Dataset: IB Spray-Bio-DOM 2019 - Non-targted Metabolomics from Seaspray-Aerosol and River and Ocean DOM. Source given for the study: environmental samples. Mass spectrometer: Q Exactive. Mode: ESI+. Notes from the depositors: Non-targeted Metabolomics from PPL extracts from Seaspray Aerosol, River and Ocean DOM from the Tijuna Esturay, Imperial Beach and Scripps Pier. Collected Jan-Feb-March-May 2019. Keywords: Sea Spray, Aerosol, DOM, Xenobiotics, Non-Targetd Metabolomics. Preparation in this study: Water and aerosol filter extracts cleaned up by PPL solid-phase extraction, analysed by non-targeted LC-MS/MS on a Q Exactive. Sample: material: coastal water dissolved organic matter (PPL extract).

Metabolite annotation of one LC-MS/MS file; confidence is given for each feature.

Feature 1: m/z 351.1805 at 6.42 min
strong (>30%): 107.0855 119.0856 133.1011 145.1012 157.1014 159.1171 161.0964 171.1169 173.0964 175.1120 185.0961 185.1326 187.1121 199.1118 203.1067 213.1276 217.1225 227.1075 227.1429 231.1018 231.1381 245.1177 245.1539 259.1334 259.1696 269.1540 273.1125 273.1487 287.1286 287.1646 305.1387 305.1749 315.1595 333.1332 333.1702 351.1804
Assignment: Ion C19H27O6+, likely [M+H]+ of C19H26O6; structure open.
Assigned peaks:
351.1804: precursor
333.1702: C19H25O5+
315.1595: C19H23O4+
305.1749: C18H25O4+
305.1387: C17H21O5+
287.1646: C18H23O3+
287.1286: C17H19O4+
273.1487: C17H21O3+
273.1125: C16H17O4+
269.1540: C18H21O2+
259.1696: C17H23O2+
259.1334: C16H19O3+
245.1539: C16H21O2+
245.1177: C15H17O3+
231.1381: C15H19O2+
231.1018: C14H15O3+
227.1429: C16H19O+
217.1225: C14H17O2+
213.1276: C15H17O+
203.1067: C13H15O2+
199.1118: C14H15O+
187.1121: C13H15O+
185.1326: C14H17+
185.0961: C13H13O+
175.1120: C12H15O+
173.0964: C12H13O+
171.1169: C13H15+
161.0964: C11H13O+
159.1171: C12H15+
157.1014: C12H13+
145.1012: C11H13+
133.1011: C10H13+
119.0856: C9H11+
107.0855: C8H11+

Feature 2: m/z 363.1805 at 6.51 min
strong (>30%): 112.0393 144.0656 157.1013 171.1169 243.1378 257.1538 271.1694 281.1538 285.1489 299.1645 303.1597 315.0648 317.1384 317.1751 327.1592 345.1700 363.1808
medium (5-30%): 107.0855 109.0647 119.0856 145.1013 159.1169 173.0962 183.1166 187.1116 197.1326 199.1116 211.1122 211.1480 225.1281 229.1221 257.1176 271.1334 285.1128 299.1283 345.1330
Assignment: Ion C20H27O6+, likely [M+H]+ of C20H26O6; structure open.
Assigned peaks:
363.1808: precursor
345.1700: C20H25O5+
327.1592: C20H23O4+
317.1751: C19H25O4+
317.1384: C18H21O5+
303.1597: C18H23O4+
299.1645: C19H23O3+
299.1283: C18H19O4+
285.1489: C18H21O3+
285.1128: C17H17O4+
281.1538: C19H21O2+
271.1694: C18H23O2+
271.1334: C17H19O3+
257.1538: C17H21O2+
257.1176: C16H17O3+
243.1378: C16H19O2+
229.1221: C15H17O2+
225.1281: C16H17O+
211.1480: C16H19+
211.1122: C15H15O+
199.1116: C14H15O+
197.1326: C15H17+
187.1116: C13H15O+
183.1166: C14H15+
173.0962: C12H13O+
171.1169: C13H15+
159.1169: C12H15+
157.1013: C12H13+
145.1013: C11H13+
119.0856: C9H11+
109.0647: C7H9O+
107.0855: C8H11+

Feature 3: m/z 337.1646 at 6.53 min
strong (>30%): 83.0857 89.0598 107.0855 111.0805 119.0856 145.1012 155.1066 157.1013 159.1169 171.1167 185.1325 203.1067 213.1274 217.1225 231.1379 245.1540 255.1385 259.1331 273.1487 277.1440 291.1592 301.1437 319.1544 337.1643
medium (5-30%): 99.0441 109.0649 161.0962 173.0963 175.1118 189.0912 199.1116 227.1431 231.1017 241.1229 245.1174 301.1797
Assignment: Ion C18H25O6+, likely [M+H]+ of C18H24O6; structure open.
Assigned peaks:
337.1643: precursor
319.1544: C18H23O5+
301.1437: C18H21O4+
291.1592: C17H23O4+
277.1440: C16H21O4+
273.1487: C17H21O3+
259.1331: C16H19O3+
255.1385: C17H19O2+
245.1540: C16H21O2+
245.1174: C15H17O3+
241.1229: C16H17O2+
231.1379: C15H19O2+
231.1017: C14H15O3+
227.1431: C16H19O+
217.1225: C14H17O2+
213.1274: C15H17O+
203.1067: C13H15O2+
199.1116: C14H15O+
189.0912: C12H13O2+
185.1325: C14H17+
175.1118: C12H15O+
173.0963: C12H13O+
171.1167: C13H15+
161.0962: C11H13O+
159.1169: C12H15+
157.1013: C12H13+
155.1066: C9H15O2+
145.1012: C11H13+
119.0856: C9H11+
111.0805: C7H11O+
109.0649: C7H9O+
107.0855: C8H11+
99.0441: C5H7O2+
89.0598: C4H9O2+
83.0857: C6H11+

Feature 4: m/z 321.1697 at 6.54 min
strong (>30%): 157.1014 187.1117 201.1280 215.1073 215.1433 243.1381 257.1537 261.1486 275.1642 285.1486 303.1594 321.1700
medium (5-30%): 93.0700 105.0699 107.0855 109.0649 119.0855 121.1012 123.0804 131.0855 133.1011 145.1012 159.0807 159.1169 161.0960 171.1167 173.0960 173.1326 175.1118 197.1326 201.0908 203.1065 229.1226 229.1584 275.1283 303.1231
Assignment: Composition C18H25O5+; not identified further.
Assigned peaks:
321.1700: precursor
303.1594: C18H23O4+
285.1486: C18H21O3+
275.1642: C17H23O3+
275.1283: C16H19O4+
261.1486: C16H21O3+
257.1537: C17H21O2+
243.1381: C16H19O2+
229.1584: C16H21O+
229.1226: C15H17O2+
215.1433: C15H19O+
215.1073: C14H15O2+
203.1065: C13H15O2+
201.1280: C14H17O+
201.0908: C13H13O2+
197.1326: C15H17+
187.1117: C13H15O+
175.1118: C12H15O+
173.1326: C13H17+
173.0960: C12H13O+
171.1167: C13H15+
161.0960: C11H13O+
159.1169: C12H15+
159.0807: C11H11O+
157.1014: C12H13+
145.1012: C11H13+
133.1011: C10H13+
131.0855: C10H11+
123.0804: C8H11O+
121.1012: C9H13+
119.0855: C9H11+
109.0649: C7H9O+
107.0855: C8H11+
105.0699: C8H9+
93.0700: C7H9+

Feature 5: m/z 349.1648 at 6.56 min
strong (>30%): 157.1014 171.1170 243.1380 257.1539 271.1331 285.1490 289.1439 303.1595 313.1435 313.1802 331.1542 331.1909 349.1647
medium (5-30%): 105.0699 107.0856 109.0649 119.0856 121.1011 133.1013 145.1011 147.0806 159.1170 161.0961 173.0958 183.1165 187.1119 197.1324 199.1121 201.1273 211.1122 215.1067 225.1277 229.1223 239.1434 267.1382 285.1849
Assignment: Composition C19H25O6+; not identified further.
Assigned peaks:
349.1647: precursor
331.1542: C19H23O5+
313.1435: C19H21O4+
303.1595: C18H23O4+
289.1439: C17H21O4+
285.1490: C18H21O3+
271.1331: C17H19O3+
267.1382: C18H19O2+
257.1539: C17H21O2+
243.1380: C16H19O2+
239.1434: C17H19O+
229.1223: C15H17O2+
225.1277: C16H17O+
215.1067: C14H15O2+
211.1122: C15H15O+
201.1273: C14H17O+
199.1121: C14H15O+
197.1324: C15H17+
187.1119: C13H15O+
183.1165: C14H15+
173.0958: C12H13O+
171.1170: C13H15+
161.0961: C11H13O+
159.1170: C12H15+
157.1014: C12H13+
147.0806: C10H11O+
145.1011: C11H13+
133.1013: C10H13+
121.1011: C9H13+
119.0856: C9H11+
109.0649: C7H9O+
107.0856: C8H11+
105.0699: C8H9+

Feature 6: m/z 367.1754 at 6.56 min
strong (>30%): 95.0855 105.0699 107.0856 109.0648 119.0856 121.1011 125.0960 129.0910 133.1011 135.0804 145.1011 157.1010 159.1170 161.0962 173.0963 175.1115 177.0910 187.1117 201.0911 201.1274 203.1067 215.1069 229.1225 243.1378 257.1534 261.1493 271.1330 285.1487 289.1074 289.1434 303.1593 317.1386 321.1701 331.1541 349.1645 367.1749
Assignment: Ion C19H27O7+, likely [M+H]+ of C19H26O7; structure open.
Assigned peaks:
367.1749: precursor
349.1645: C19H25O6+
331.1541: C19H23O5+
321.1701: C18H25O5+
317.1386: C18H21O5+
303.1593: C18H23O4+
289.1434: C17H21O4+
289.1074: C16H17O5+
285.1487: C18H21O3+
271.1330: C17H19O3+
261.1493: C16H21O3+
257.1534: C17H21O2+
243.1378: C16H19O2+
229.1225: C15H17O2+
215.1069: C14H15O2+
203.1067: C13H15O2+
201.1274: C14H17O+
201.0911: C13H13O2+
187.1117: C13H15O+
177.0910: C11H13O2+
175.1115: C12H15O+
173.0963: C12H13O+
161.0962: C11H13O+
159.1170: C12H15+
157.1010: C12H13+
145.1011: C11H13+
135.0804: C9H11O+
133.1011: C10H13+
129.0910: C7H13O2+
125.0960: C8H13O+
121.1011: C9H13+
119.0856: C9H11+
109.0648: C7H9O+
107.0856: C8H11+
105.0699: C8H9+
95.0855: C7H11+

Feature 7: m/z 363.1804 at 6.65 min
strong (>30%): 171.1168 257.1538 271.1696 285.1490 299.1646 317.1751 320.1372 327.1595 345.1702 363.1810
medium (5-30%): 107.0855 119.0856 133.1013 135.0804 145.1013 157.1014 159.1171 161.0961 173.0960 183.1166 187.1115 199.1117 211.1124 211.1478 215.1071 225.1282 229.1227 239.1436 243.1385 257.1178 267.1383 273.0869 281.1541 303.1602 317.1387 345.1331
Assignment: Ion C20H27O6+, likely [M+H]+ of C20H26O6; structure open.
Assigned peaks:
363.1810: precursor
345.1702: C20H25O5+
327.1595: C20H23O4+
317.1751: C19H25O4+
317.1387: C18H21O5+
303.1602: C18H23O4+
299.1646: C19H23O3+
285.1490: C18H21O3+
281.1541: C19H21O2+
271.1696: C18H23O2+
267.1383: C18H19O2+
257.1538: C17H21O2+
257.1178: C16H17O3+
243.1385: C16H19O2+
239.1436: C17H19O+
229.1227: C15H17O2+
225.1282: C16H17O+
215.1071: C14H15O2+
211.1478: C16H19+
211.1124: C15H15O+
199.1117: C14H15O+
187.1115: C13H15O+
183.1166: C14H15+
173.0960: C12H13O+
171.1168: C13H15+
161.0961: C11H13O+
159.1171: C12H15+
157.1014: C12H13+
145.1013: C11H13+
135.0804: C9H11O+
133.1013: C10H13+
119.0856: C9H11+
107.0855: C8H11+

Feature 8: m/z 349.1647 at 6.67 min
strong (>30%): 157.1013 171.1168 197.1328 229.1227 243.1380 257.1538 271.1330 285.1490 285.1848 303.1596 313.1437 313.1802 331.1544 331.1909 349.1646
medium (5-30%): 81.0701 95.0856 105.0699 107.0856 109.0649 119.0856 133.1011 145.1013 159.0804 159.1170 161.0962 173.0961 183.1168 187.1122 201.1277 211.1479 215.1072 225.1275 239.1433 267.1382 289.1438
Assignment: Ion C19H25O6+, likely [M+H]+ of C19H24O6; structure open.
Assigned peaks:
349.1646: precursor
331.1544: C19H23O5+
313.1437: C19H21O4+
303.1596: C18H23O4+
289.1438: C17H21O4+
285.1490: C18H21O3+
271.1330: C17H19O3+
267.1382: C18H19O2+
257.1538: C17H21O2+
243.1380: C16H19O2+
239.1433: C17H19O+
229.1227: C15H17O2+
225.1275: C16H17O+
215.1072: C14H15O2+
211.1479: C16H19+
201.1277: C14H17O+
197.1328: C15H17+
187.1122: C13H15O+
183.1168: C14H15+
173.0961: C12H13O+
171.1168: C13H15+
161.0962: C11H13O+
159.1170: C12H15+
159.0804: C11H11O+
157.1013: C12H13+
145.1013: C11H13+
133.1011: C10H13+
119.0856: C9H11+
109.0649: C7H9O+
107.0856: C8H11+
105.0699: C8H9+
95.0856: C7H11+
81.0701: C6H9+

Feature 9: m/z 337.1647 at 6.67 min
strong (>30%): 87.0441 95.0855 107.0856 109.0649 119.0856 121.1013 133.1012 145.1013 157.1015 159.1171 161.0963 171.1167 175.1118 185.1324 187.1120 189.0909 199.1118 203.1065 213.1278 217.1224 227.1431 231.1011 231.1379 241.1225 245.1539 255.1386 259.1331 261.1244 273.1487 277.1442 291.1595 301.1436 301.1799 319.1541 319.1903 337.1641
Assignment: Ion C18H25O6+, likely [M+H]+ of C18H24O6; structure open.
Assigned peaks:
337.1641: precursor
319.1541: C18H23O5+
301.1436: C18H21O4+
291.1595: C17H23O4+
277.1442: C16H21O4+
273.1487: C17H21O3+
259.1331: C16H19O3+
255.1386: C17H19O2+
245.1539: C16H21O2+
241.1225: C16H17O2+
231.1379: C15H19O2+
231.1011: C14H15O3+
227.1431: C16H19O+
217.1224: C14H17O2+
213.1278: C15H17O+
203.1065: C13H15O2+
199.1118: C14H15O+
189.0909: C12H13O2+
187.1120: C13H15O+
185.1324: C14H17+
175.1118: C12H15O+
171.1167: C13H15+
161.0963: C11H13O+
159.1171: C12H15+
157.1015: C12H13+
145.1013: C11H13+
133.1012: C10H13+
121.1013: C9H13+
119.0856: C9H11+
109.0649: C7H9O+
107.0856: C8H11+
95.0855: C7H11+
87.0441: C4H7O2+

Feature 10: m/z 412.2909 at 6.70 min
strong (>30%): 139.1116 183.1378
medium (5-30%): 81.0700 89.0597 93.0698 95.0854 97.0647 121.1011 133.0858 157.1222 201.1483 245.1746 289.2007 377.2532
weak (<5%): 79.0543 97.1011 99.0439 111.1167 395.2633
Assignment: Ion C19H42NO8+, likely [M+NH4]+ of C19H38O8; structure open.
Assigned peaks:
377.2532: C19H37O7+
201.1483: C11H21O3+
183.1378: C11H19O2+
157.1222: C9H17O2+
139.1116: C9H15O+
133.0858: C6H13O3+
121.1011: C9H13+
99.0439: C5H7O2+
97.0647: C6H9O+
95.0854: C7H11+
93.0698: C7H9+
89.0597: C4H9O2+
81.0700: C6H9+

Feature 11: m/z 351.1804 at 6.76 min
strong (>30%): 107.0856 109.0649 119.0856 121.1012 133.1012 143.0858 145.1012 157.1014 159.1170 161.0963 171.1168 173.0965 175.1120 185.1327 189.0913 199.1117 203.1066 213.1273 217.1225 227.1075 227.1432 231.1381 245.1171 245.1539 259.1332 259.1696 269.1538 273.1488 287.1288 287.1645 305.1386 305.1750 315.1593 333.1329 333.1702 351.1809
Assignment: Ion C19H27O6+, likely [M+H]+ of C19H26O6; structure open.
Assigned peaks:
351.1809: precursor
333.1702: C19H25O5+
315.1593: C19H23O4+
305.1750: C18H25O4+
305.1386: C17H21O5+
287.1645: C18H23O3+
287.1288: C17H19O4+
273.1488: C17H21O3+
269.1538: C18H21O2+
259.1696: C17H23O2+
259.1332: C16H19O3+
245.1539: C16H21O2+
245.1171: C15H17O3+
231.1381: C15H19O2+
227.1432: C16H19O+
217.1225: C14H17O2+
213.1273: C15H17O+
203.1066: C13H15O2+
199.1117: C14H15O+
189.0913: C12H13O2+
185.1327: C14H17+
175.1120: C12H15O+
173.0965: C12H13O+
171.1168: C13H15+
161.0963: C11H13O+
159.1170: C12H15+
157.1014: C12H13+
145.1012: C11H13+
143.0858: C11H11+
133.1012: C10H13+
121.1012: C9H13+
119.0856: C9H11+
109.0649: C7H9O+
107.0856: C8H11+

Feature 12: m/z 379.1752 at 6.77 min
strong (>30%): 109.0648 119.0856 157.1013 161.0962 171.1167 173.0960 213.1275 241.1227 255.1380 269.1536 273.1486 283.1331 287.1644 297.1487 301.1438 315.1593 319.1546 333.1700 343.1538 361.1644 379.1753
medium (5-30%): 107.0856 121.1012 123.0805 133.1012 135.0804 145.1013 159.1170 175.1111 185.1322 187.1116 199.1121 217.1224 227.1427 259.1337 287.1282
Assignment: Ion C20H27O7+, likely [M+H]+ of C20H26O7; structure open.
Assigned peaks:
379.1753: precursor
361.1644: C20H25O6+
343.1538: C20H23O5+
333.1700: C19H25O5+
319.1546: C18H23O5+
315.1593: C19H23O4+
301.1438: C18H21O4+
297.1487: C19H21O3+
287.1644: C18H23O3+
287.1282: C17H19O4+
283.1331: C18H19O3+
273.1486: C17H21O3+
269.1536: C18H21O2+
259.1337: C16H19O3+
255.1380: C17H19O2+
241.1227: C16H17O2+
227.1427: C16H19O+
217.1224: C14H17O2+
213.1275: C15H17O+
199.1121: C14H15O+
187.1116: C13H15O+
185.1322: C14H17+
175.1111: C12H15O+
173.0960: C12H13O+
171.1167: C13H15+
161.0962: C11H13O+
159.1170: C12H15+
157.1013: C12H13+
145.1013: C11H13+
135.0804: C9H11O+
133.1012: C10H13+
123.0805: C8H11O+
121.1012: C9H13+
119.0856: C9H11+
109.0648: C7H9O+
107.0856: C8H11+

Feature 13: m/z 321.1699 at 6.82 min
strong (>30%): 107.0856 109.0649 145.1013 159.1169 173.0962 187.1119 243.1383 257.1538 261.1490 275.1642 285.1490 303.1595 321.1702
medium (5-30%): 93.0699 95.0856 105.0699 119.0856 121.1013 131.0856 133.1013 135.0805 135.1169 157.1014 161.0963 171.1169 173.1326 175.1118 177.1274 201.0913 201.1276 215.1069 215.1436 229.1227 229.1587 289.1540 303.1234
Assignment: Ion C18H25O5+, likely [M+H]+ of C18H24O5; structure open.
Assigned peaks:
321.1702: precursor
303.1595: C18H23O4+
285.1490: C18H21O3+
275.1642: C17H23O3+
261.1490: C16H21O3+
257.1538: C17H21O2+
243.1383: C16H19O2+
229.1587: C16H21O+
229.1227: C15H17O2+
215.1436: C15H19O+
215.1069: C14H15O2+
201.1276: C14H17O+
201.0913: C13H13O2+
187.1119: C13H15O+
177.1274: C12H17O+
175.1118: C12H15O+
173.1326: C13H17+
173.0962: C12H13O+
171.1169: C13H15+
161.0963: C11H13O+
159.1169: C12H15+
157.1014: C12H13+
145.1013: C11H13+
135.1169: C10H15+
135.0805: C9H11O+
133.1013: C10H13+
131.0856: C10H11+
121.1013: C9H13+
119.0856: C9H11+
109.0649: C7H9O+
107.0856: C8H11+
105.0699: C8H9+
95.0856: C7H11+
93.0699: C7H9+

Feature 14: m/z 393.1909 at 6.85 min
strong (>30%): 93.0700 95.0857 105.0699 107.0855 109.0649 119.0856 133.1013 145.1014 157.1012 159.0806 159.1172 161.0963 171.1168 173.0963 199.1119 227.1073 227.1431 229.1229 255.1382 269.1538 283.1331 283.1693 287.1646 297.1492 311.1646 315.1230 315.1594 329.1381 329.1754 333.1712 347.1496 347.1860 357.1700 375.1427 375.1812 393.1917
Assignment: Ion C21H29O7+, likely [M+H]+ of C21H28O7; structure open.
Assigned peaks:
393.1917: precursor
375.1812: C21H27O6+
357.1700: C21H25O5+
347.1860: C20H27O5+
347.1496: C19H23O6+
329.1754: C20H25O4+
329.1381: C19H21O5+
315.1594: C19H23O4+
315.1230: C18H19O5+
311.1646: C20H23O3+
297.1492: C19H21O3+
287.1646: C18H23O3+
283.1693: C19H23O2+
283.1331: C18H19O3+
269.1538: C18H21O2+
255.1382: C17H19O2+
229.1229: C15H17O2+
227.1431: C16H19O+
227.1073: C15H15O2+
199.1119: C14H15O+
173.0963: C12H13O+
171.1168: C13H15+
161.0963: C11H13O+
159.1172: C12H15+
159.0806: C11H11O+
157.1012: C12H13+
145.1014: C11H13+
133.1013: C10H13+
119.0856: C9H11+
109.0649: C7H9O+
107.0855: C8H11+
105.0699: C8H9+
95.0857: C7H11+
93.0700: C7H9+

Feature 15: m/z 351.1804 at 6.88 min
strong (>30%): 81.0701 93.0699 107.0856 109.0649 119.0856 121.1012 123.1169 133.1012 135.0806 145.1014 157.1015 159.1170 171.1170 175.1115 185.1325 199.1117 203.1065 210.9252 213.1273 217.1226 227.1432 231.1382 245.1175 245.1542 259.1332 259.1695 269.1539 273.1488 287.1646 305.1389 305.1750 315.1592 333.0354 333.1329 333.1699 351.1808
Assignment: Ion C19H27O6+, likely [M+H]+ of C19H26O6; structure open.
Assigned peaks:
351.1808: precursor
333.1699: C19H25O5+
315.1592: C19H23O4+
305.1750: C18H25O4+
305.1389: C17H21O5+
287.1646: C18H23O3+
273.1488: C17H21O3+
269.1539: C18H21O2+
259.1695: C17H23O2+
259.1332: C16H19O3+
245.1542: C16H21O2+
245.1175: C15H17O3+
231.1382: C15H19O2+
227.1432: C16H19O+
217.1226: C14H17O2+
213.1273: C15H17O+
203.1065: C13H15O2+
199.1117: C14H15O+
185.1325: C14H17+
175.1115: C12H15O+
171.1170: C13H15+
159.1170: C12H15+
157.1015: C12H13+
145.1014: C11H13+
135.0806: C9H11O+
133.1012: C10H13+
123.1169: C9H15+
121.1012: C9H13+
119.0856: C9H11+
109.0649: C7H9O+
107.0856: C8H11+
93.0699: C7H9+
81.0701: C6H9+

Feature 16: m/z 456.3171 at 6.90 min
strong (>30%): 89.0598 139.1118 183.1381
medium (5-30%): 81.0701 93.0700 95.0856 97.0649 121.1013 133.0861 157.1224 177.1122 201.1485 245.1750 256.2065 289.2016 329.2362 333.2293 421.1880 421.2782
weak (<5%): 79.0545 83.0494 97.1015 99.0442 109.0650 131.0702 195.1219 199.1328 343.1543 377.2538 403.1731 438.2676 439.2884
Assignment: Ion C21H46NO9+, likely [M+NH4]+ of C21H42O9; structure open.
Candidates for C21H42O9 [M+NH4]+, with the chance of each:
O=C(CCCCCCCCO)OCCOCCOCCOCCOCCOCCO (in silico), p=0.07
O=C(O)CCCCCCCCOCCOCCOCCOCCOCCOCCO (in silico), p=0.03
none of these, p=0.90
Assigned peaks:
245.1750: C13H25O4+
201.1485: C11H21O3+
183.1381: C11H19O2+
177.1122: C8H17O4+
157.1224: C9H17O2+
139.1118: C9H15O+
133.0861: C6H13O3+
131.0702: C6H11O3+
121.1013: C9H13+
99.0442: C5H7O2+
97.0649: C6H9O+
95.0856: C7H11+
93.0700: C7H9+
89.0598: C4H9O2+
81.0701: C6H9+
79.0545: C6H7+

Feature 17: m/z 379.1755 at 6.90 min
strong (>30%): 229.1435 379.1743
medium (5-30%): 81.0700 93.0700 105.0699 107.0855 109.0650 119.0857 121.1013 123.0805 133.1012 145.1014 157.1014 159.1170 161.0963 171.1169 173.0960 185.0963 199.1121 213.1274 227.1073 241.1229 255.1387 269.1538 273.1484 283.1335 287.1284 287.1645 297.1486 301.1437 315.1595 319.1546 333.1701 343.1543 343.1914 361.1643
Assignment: Composition C20H27O7+; not identified further.
Assigned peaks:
379.1743: precursor
361.1643: C20H25O6+
343.1543: C20H23O5+
333.1701: C19H25O5+
319.1546: C18H23O5+
315.1595: C19H23O4+
301.1437: C18H21O4+
297.1486: C19H21O3+
287.1645: C18H23O3+
287.1284: C17H19O4+
283.1335: C18H19O3+
273.1484: C17H21O3+
269.1538: C18H21O2+
255.1387: C17H19O2+
241.1229: C16H17O2+
229.1435: C12H21O4+
227.1073: C15H15O2+
213.1274: C15H17O+
199.1121: C14H15O+
185.0963: C13H13O+
173.0960: C12H13O+
171.1169: C13H15+
161.0963: C11H13O+
159.1170: C12H15+
157.1014: C12H13+
145.1014: C11H13+
133.1012: C10H13+
123.0805: C8H11O+
121.1013: C9H13+
119.0857: C9H11+
109.0650: C7H9O+
107.0855: C8H11+
105.0699: C8H9+
93.0700: C7H9+
81.0700: C6H9+

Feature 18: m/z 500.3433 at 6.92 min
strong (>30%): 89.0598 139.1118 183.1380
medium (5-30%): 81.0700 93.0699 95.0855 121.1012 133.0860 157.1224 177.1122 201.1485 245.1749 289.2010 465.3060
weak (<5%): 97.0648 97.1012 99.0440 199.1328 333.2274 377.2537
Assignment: Ion C23H50NO10+, likely [M+NH4]+ of C23H46O10; structure open.
Assigned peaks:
465.3060: C23H45O9+
245.1749: C13H25O4+
201.1485: C11H21O3+
183.1380: C11H19O2+
177.1122: C8H17O4+
157.1224: C9H17O2+
139.1118: C9H15O+
133.0860: C6H13O3+
121.1012: C9H13+
97.0648: C6H9O+
95.0855: C7H11+
93.0699: C7H9+
89.0598: C4H9O2+
81.0700: C6H9+
